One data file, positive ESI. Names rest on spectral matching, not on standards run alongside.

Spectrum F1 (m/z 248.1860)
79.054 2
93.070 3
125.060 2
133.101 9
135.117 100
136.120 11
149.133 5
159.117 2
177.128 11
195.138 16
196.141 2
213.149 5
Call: Ion C12H26NO4+, likely [M+NH4]+ of C12H22O4; structure open. Confidence 0.99. Observed at 2.5 min.

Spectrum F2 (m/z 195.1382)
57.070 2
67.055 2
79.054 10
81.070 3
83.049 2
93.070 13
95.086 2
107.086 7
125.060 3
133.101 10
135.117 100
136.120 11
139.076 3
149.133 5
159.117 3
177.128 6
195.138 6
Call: Ion formula C12H19O2+; adduct and structure open. Confidence 1.00. Observed at 2.5 min.

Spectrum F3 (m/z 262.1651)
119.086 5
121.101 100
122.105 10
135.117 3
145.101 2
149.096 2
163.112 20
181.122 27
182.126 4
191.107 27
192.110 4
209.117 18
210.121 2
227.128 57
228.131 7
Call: Ion C12H24NO5+, likely [M+NH4]+ of C12H20O5; structure open. Confidence 0.98. Observed at 2.5 min.

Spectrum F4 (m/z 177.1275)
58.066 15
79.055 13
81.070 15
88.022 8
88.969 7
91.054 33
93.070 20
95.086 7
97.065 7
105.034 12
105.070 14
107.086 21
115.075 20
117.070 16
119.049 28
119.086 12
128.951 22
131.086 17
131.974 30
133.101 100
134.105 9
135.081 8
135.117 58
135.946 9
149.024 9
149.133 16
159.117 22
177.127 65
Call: Ion formula C12H17O+; adduct and structure open. Confidence 1.00. Observed at 2.5 min.

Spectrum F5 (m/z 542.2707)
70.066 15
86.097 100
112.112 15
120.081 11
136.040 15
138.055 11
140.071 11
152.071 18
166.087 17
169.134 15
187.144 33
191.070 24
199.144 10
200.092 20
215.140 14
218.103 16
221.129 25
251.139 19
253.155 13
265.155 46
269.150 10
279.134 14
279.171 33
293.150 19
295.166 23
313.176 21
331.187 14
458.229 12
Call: Ion C25H40N3O10+, likely [M+H]+ of C25H39N3O10; structure open. Likely class: Carboxylic acids and derivatives. Confidence 0.93. Observed at 2.5 min.
Ranked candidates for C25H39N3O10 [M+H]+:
CC(C)CC(NC(=O)C(NCC(=O)C(O)C(O)C(O)CO)C(C)O)C(=O)NC(Cc1ccccc1)C(=O)O (in silico), p=0.16
CCC(C)C(NC(=O)C(NCC(=O)C(O)C(O)C(O)CO)C(C)O)C(=O)NC(Cc1ccccc1)C(=O)O (in silico), p=0.03
none of these, p=0.81

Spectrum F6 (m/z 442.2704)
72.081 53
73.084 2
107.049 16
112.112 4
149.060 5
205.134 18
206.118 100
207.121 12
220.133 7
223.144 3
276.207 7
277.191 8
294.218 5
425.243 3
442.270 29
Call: Ion formula C25H36N3O4+; adduct and structure open. Confidence 0.99. Observed at 2.5 min.

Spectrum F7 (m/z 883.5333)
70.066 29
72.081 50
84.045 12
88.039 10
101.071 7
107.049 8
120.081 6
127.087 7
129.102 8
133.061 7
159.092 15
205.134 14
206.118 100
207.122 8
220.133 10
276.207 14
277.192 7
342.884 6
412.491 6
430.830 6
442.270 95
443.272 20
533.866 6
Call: Ion formula C50H71N6O8+; adduct and structure open. Confidence 0.91. Observed at 2.5 min.

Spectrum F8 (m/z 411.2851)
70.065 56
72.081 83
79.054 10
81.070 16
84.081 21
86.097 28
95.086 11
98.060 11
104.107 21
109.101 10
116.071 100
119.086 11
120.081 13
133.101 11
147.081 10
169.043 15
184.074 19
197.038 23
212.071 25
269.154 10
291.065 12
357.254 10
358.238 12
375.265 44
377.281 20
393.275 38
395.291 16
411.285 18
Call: Ion C22H39N2O5+, likely [M+H]+ of C22H38N2O5; structure open. Confidence 0.79. Observed at 2.5 min.

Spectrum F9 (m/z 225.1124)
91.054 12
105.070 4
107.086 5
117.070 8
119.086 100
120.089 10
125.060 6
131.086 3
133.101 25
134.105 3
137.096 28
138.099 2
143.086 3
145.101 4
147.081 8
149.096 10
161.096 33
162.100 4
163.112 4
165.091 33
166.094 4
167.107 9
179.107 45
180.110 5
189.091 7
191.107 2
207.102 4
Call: Ion formula C12H17O4+; adduct and structure open. Confidence 1.00. Observed at 2.5 min.

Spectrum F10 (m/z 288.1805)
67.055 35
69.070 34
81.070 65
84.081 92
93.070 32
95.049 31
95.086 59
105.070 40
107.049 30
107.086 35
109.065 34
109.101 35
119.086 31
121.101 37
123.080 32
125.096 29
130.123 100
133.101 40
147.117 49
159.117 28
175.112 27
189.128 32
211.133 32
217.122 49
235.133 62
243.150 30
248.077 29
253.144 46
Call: Ion formula C14H26NO5+; adduct and structure open. Confidence 1.00. Observed at 2.5 min.

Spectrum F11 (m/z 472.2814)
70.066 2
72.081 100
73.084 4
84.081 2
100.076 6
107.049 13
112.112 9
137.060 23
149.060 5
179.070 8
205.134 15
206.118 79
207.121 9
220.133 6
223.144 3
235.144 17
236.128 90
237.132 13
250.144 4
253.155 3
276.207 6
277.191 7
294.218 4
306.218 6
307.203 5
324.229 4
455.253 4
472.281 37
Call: Ion C26H38N3O5+, likely [M+H]+ of C26H37N3O5; structure open. Confidence 0.94. Observed at 2.5 min.
Ranked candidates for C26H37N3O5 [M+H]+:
COc1cc(CCC(=O)NCCCN(CCCCN)C(=O)CCc2ccc(O)cc2)ccc1O (in silico), p=0.12
COc1cc(CCC(=O)N(CCCCN)CCCNC(=O)CCc2ccc(O)cc2)ccc1O (in silico), p=0.05
none of these, p=0.83

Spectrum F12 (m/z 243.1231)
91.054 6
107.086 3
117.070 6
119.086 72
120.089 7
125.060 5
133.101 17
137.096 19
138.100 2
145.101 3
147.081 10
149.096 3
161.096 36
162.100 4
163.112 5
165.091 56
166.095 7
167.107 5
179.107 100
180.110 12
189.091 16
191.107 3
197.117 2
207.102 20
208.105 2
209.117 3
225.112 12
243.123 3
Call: Ion formula C12H19O5+; adduct and structure open. Confidence 1.00. Observed at 2.5 min.

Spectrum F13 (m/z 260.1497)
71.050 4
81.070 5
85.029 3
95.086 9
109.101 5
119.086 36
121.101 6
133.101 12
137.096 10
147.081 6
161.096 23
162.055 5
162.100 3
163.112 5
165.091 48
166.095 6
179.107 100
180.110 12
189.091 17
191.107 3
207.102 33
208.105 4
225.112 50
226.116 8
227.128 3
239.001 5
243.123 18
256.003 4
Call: Ion formula C12H22NO5+; adduct and structure open. Confidence 1.00. Observed at 2.6 min.

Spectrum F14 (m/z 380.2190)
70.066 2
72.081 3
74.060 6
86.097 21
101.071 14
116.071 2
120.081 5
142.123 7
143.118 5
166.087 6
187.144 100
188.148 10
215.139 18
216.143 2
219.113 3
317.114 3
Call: Ion C19H30N3O5+, likely [M+H]+ of C19H29N3O5; structure open. Likely class: Polypeptides. Confidence 1.00. Observed at 2.6 min.
Ranked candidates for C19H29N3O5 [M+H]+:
Thr-Ile-Phe, CCC(C)C(NC(=O)C(N)C(C)O)C(=O)NC(Cc1ccccc1)C(=O)O, p=0.44
Thr-Leu-Phe, CC(C)CC(NC(=O)C(N)C(C)O)C(=O)NC(Cc1ccccc1)C(=O)O, p=0.07
none of these, p=0.49

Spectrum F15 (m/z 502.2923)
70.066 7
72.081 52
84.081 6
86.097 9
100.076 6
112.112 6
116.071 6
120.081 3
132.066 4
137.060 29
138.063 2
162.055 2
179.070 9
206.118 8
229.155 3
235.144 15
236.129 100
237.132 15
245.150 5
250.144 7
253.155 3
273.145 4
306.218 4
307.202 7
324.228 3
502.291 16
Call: Ion C27H40N3O6+, likely [M+H]+ of C27H39N3O6; structure open. Confidence 0.98. Observed at 2.6 min.
Ranked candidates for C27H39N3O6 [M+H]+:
COc1cc(CCC(=O)NCCCCNCCCNC(=O)CCc2ccc(O)c(OC)c2)ccc1O (in silico), p=0.06
COc1cc(CCC(=O)NCCCN(CCCCN)C(=O)CCc2ccc(O)c(OC)c2)ccc1O (in silico), p=0.05
none of these, p=0.89

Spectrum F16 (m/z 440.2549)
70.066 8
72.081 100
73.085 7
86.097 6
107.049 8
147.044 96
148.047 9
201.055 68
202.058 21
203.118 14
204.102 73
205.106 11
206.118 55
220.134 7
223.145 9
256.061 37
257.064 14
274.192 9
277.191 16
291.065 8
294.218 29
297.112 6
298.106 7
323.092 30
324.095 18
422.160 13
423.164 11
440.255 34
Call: Ion C25H34N3O4+, likely [M+H]+ of C25H33N3O4; structure open. Confidence 0.95. Observed at 2.6 min.
Ranked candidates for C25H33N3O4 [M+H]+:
O=C(C=Cc1ccc(O)cc1)NCCCNCCCCNC(=O)CCc1ccc(O)cc1 (in silico), p=0.09
NCCCCN(CCCNC(=O)C=Cc1ccc(O)cc1)C(=O)CCc1ccc(O)cc1 (in silico), p=0.03
none of these, p=0.88

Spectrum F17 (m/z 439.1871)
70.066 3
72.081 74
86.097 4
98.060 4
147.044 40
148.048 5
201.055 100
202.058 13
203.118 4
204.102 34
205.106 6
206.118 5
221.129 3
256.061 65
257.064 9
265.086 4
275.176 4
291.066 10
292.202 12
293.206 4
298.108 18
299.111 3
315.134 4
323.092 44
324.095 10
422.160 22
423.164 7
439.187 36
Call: Ion formula probably C24H27N2O6+. Confidence 0.88. Observed at 2.6 min.

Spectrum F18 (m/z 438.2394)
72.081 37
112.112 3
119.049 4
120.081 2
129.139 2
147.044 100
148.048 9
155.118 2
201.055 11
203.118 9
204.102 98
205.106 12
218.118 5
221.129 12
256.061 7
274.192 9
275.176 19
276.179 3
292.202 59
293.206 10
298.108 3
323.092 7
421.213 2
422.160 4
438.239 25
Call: Formula C25H31N3O4, ion [M+H]+. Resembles Dicoumaroyl Spermidine (O=C(C=Cc1ccc(O)cc1)NCCCCNCCCNC(=O)C=Cc1ccc(O)cc1) but not peak for peak; possibly an isomer. Observed at 2.7 min.

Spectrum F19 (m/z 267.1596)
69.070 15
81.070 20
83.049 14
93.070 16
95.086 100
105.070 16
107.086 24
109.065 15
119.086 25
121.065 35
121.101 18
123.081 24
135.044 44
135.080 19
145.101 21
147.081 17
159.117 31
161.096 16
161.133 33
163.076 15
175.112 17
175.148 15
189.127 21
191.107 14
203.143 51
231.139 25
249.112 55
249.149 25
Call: Ion formula C15H23O4+; adduct and structure open. Confidence 1.00. Observed at 2.7 min.

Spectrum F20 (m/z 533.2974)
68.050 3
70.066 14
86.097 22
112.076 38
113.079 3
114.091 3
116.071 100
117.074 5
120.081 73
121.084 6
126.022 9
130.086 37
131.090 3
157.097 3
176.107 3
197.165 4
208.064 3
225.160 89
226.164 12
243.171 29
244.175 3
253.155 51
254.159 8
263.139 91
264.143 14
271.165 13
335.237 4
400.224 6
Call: Ion C27H41N4O7+, likely [M+H]+ of C27H40N4O7; structure open. Confidence 0.95. Observed at 2.7 min.

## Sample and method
Sample origin: Mus musculus
MS platform: Q Exactive
Material: feces
Method: C18 positive mode DDA Q Exactive
Dataset: Maternal Infant Mouse Antibiotics
Tags: antibiotics, milk
